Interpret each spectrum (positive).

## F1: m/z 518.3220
60.0823 12
86.0958 22 C5H12N+
98.9832 13 H4O4P+
104.1064 29 C5H14NO+
113.0590 11 C6H9O2+
120.0881 12
184.0736 49 C5H15NO4P+
377.3024 11 C24H41O3+
455.1812 11
518.3231 100 precursor
Ion formula C26H49NO7P+; adduct and structure open. Likely class: Glycerophospholipids. Estimated probability 0.97. Retention 14.7 min.

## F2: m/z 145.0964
42.0343 4
46.0651 6 C2H8N+ (C4H5NO2 lost)
55.0172 11 C3H3O+ (C3H10N2O lost)
56.0496 100 C3H6N+ (C3H7NO2 lost)
58.0625 12
99.0498 12
102.0538 16 C4H8NO2+ (C2H5N lost)
105.0690 10
115.0433 9
118.0633 8
C6H13N2O2+; most likely C6H12N2O2 as [M+H]+. No structure assigned. Estimated probability 0.93. Retention 24.2 min.

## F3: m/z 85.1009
41.0393 100 C3H5+ (C3H8 lost)
41.0667 5
43.0553 87 C3H7+ (C3H6 lost)
57.9345 21
68.0241 17
83.0663 6
Ion formula C6H13+; adduct and structure open. Estimated probability 0.92. Retention 40.8 min.

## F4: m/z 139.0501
57.0683 35
69.0455 43 C3H5N2+ (C3H2O2 lost)
82.0531 100
83.0596 62 C4H7N2+ (C2O2 lost)
93.0432 27
95.0483 17
111.0550 88 C5H7N2O+ (CO lost)
121.0405 68 C6H5N2O+ (H2O lost)
121.1001 12
124.1016 38
C6H7N2O2+; most likely C6H6N2O2 as [M+H]+. No structure assigned. Estimated probability 0.95. Retention 39.6 min.

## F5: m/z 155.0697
79.0555 8
81.0464 18
81.0704 100 C6H9+ (C2H2O3 lost)
83.0609 15
127.0747 9 C7H11O2+ (CO lost)
C8H11O3+; most likely C8H10O3 as [M+H]+. No structure assigned. Estimated probability 0.97. Retention 17.1 min.
Structure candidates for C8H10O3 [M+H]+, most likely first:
  hexahydrophthalic anhydride, O=C1OC(=O)C2CCCCC12 (0.11)
  none of these (0.89)

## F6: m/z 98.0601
41.0387 7 C3H5+ (C2H3NO lost)
68.0502 17 C4H6N+ (CH2O lost)
70.0655 100 C4H8N+ (CO lost)
70.1025 3
80.0500 15 C5H6N+ (H2O lost)
81.0711 21
Ion formula C5H8NO+; adduct and structure open. Estimated probability 0.99. Retention 23.8 min.

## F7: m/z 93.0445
51.0241 3
52.0183 4 C3H2N+ (C2H3N lost)
66.0102 3
66.0343 100 C4H4N+ (HCN lost)
77.0385 5
93.0456 70 precursor
C5H5N2+; most likely C5H4N2 as [M+H]+. No structure assigned. Estimated probability 0.88. Retention 39.9 min.

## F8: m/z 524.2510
57.0710 9
86.0964 7
100.1100 8
104.1074 17
184.0717 19
267.1735 15 C19H23O+
285.1504 8
285.1848 100 C19H25O2+
331.1894 68 C20H27O4+
461.2178 29 C25H33O8+ (CH5NO2 lost)
C26H38NO10+; most likely C26H34O10 as [M+NH4]+. No structure assigned. Estimated probability 0.92. Retention 14.7 min.

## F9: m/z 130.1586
41.0390 81 C3H5+ (C5H15N lost)
41.0590 5
43.0175 77
43.0464 6
57.0697 100 C4H9+ (C4H11N lost)
67.0553 25
75.0790 33
84.0892 18
84.1174 2
Ion formula C8H20N+; adduct and structure open. Likely class: Organonitrogen compounds. Estimated probability 1.00. Retention 23.5 min.

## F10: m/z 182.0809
55.0545 10 C4H7+
56.0509 33
56.0816 2
59.9916 8
79.0532 13 C6H7+
96.0444 17 C5H6NO+ (C4H6O2 lost)
108.0453 100 C6H6NO+ (C3H6O2 lost)
108.0984 4
110.0682 16
C9H12NO3+; most likely C9H11NO3 as [M+H]+. No structure assigned. Estimated probability 0.96. Retention 27.2 min.

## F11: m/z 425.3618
43.0548 14
57.0705 65 C4H9+
71.0860 100 C5H11+
81.0699 14 C6H9+
85.1015 58 C6H13+
89.0589 3
109.0654 25 C7H9O+
127.0754 8 C7H11O2+
127.1476 2 C9H19+
155.0706 66 C8H11O3+
[M+H]+ of DINCH (C26H48O4); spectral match. C(CCCCCOC(=O)C1CCCCC1C(=O)OCCCCCCC(C)C)C(C)C. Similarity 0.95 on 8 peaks. Retention 16.4 min.

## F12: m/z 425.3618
57.0702 76 C4H9+
71.0859 100 C5H11+
81.0691 14 C6H9+
85.1012 63 C6H13+
109.0650 14 C7H9O+
127.0750 27 C7H11O2+
127.1491 5 C9H19+
155.0692 83 C8H11O3+
351.1228 2
357.1520 3
Neutral formula C26H48O4 ([M+H]+); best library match DINCH, SMILES CC(C)CCCCCCOC(=O)C1CCCCC1C(=O)OCCCCCCC(C)C. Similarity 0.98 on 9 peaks. Retention 15.9 min.

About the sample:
Organism: Homo sapiens
MS platform: 6545 Q-TOF LC/MS
Gradient duration: 120 min
Dose: 10 uL injection
Dataset: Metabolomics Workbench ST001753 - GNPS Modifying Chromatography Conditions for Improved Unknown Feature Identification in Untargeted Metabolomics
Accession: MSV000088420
